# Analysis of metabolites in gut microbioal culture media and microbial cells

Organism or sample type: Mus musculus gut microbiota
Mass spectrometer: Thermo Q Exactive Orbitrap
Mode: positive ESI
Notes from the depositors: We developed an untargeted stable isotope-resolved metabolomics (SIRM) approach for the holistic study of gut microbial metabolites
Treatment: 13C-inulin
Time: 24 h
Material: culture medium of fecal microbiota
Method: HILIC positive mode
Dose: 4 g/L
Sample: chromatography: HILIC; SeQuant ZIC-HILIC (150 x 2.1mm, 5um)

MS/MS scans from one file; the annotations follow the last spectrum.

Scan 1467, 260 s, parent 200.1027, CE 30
strong (>30%): 155.081 [C7H11N2O2+ (CH3NO lost)] 183.076 [C8H11N2O3+ (NH3 lost)]
medium (5-30%): 84.045 [C4H6NO+] 184.080
weak (<5%): 110.060 127.087 156.085
Scan 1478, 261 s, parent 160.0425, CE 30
strong (>30%): 100.076 [C5H10NO+ (COS lost)] 114.037 [C5H8NS+ (CH2O2 lost)] 115.087 160.043 [C6H10NO2S+ (precursor)]
medium (5-30%): 56.050 [C3H6N+] 70.066 [C4H8N+ (C2H2O2S lost)] 72.081 [C4H10N+ (C2O2S lost)] 88.022 [C3H6NS+ (C3H4O2 lost)] 112.076 [C6H10NO+ (OS lost)] 113.071 114.083 115.041 116.044 116.071 [C5H10NO2+ (CS lost)] 118.065 141.000 141.066 158.081
weak (<5%): 53.039 58.066 58.996 60.045 84.081 86.990 95.050 [C6H7O+ (H3NOS lost)] 101.079 105.001 113.079 113.107 114.119 116.034 116.090 117.074 131.081 132.048 158.154
Scan 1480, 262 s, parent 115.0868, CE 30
strong (>30%): 70.066 [C4H8N+ (CH3NO lost)]
medium (5-30%): 115.087 [C5H11N2O+ (precursor)]
weak (<5%): 68.050 [C4H6N+ (CH5NO lost)] 71.069 72.081 97.076 [C5H9N2+ (H2O lost)] 113.107
Scan 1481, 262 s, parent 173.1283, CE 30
strong (>30%): 86.097 [C5H12N+ (C3H5NO2 lost)] 128.107 [C7H14NO+ (CH3NO lost)] 132.102 [C6H14NO2+ (C2H3N lost)]
medium (5-30%): 58.066 [C3H8N+] 72.081 [C4H10N+] 87.100 114.055 [C5H8NO2+ (C3H9N lost)] 116.071 [C5H10NO2+ (C3H7N lost)] 126.091 [C7H12NO+ (CH5NO lost)] 127.104 171.113 171.149 173.128 [C8H17N2O2+ (precursor)]
weak (<5%): 60.045 69.045 70.066 [C4H8N+] 86.006 87.056 126.101 127.087 127.123 [C7H15N2+ (CH2O2 lost)] 128.071 129.102 133.105 146.060 154.086 155.072 156.065 156.075 157.078 171.022 171.076
Scan 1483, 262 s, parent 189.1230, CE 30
strong (>30%): 72.081 [C4H10N+] 86.097 [C5H12N+] 100.022 116.071 [C5H10NO2+ (C3H7NO lost)] 118.086 [C5H12NO2+ (C3H5NO lost)] 128.071 [C6H10NO2+ (C2H7NO lost)] 132.102 [C6H14NO2+ (C2H3NO lost)] 142.087 [C7H12NO2+ (CH5NO lost)] 143.118 [C7H15N2O+ (CH2O2 lost)] 144.102 [C7H14NO2+ (CH3NO lost)]
medium (5-30%): 70.066 [C4H8N+] 75.056 [C2H7N2O+] 84.081 [C5H10N+] 85.065 [C5H9O+] 90.083 100.076 [C5H10NO+ (C3H7NO2 lost)] 101.060 [C5H9O2+ (C3H8N2O lost)] 102.092 [C5H12NO+ (C3H5NO2 lost)] 112.076 [C6H10NO+ (C2H7NO2 lost)] 116.098 126.091 [C7H12NO+ (CH5NO2 lost)] 128.098 130.065 130.086 [C6H12NO2+ (C2H5NO lost)] 133.124 142.123 146.027 146.060 160.097 [C7H14NO3+ (CH3N lost)] 170.081 170.117 172.097 [C8H14NO3+ (NH3 lost)] 172.124 187.046 187.107 189.123 [C8H17N2O3+ (precursor)]

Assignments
1467 (200.1027): The ion is C8H14N3O3+. Class: Carboxylic acids and derivatives.
Candidates for C8H13N3O3 [M+H]+, with the chance of each: 27% 3-[(2S,5S)-5-methyl-3,6-dioxopiperazin-2-yl]propanamide, CC1NC(=O)C(CCC(N)=O)NC1=O | 73% none of these
1478 (160.0425): The ion is C6H10NO2S+. Class: Carboxylic acids and derivatives.
1480 (115.0868): The ion is C5H11N2O+. Class: Carboxylic acids and derivatives.
1481 (173.1283): The ion is C8H17N2O2+. Class: Carboxylic acids and derivatives. May be an in-source fragment.
1483 (189.1230): C8H17N2O3+; most likely C8H16N2O3 as [M+H]+. No structure assigned.
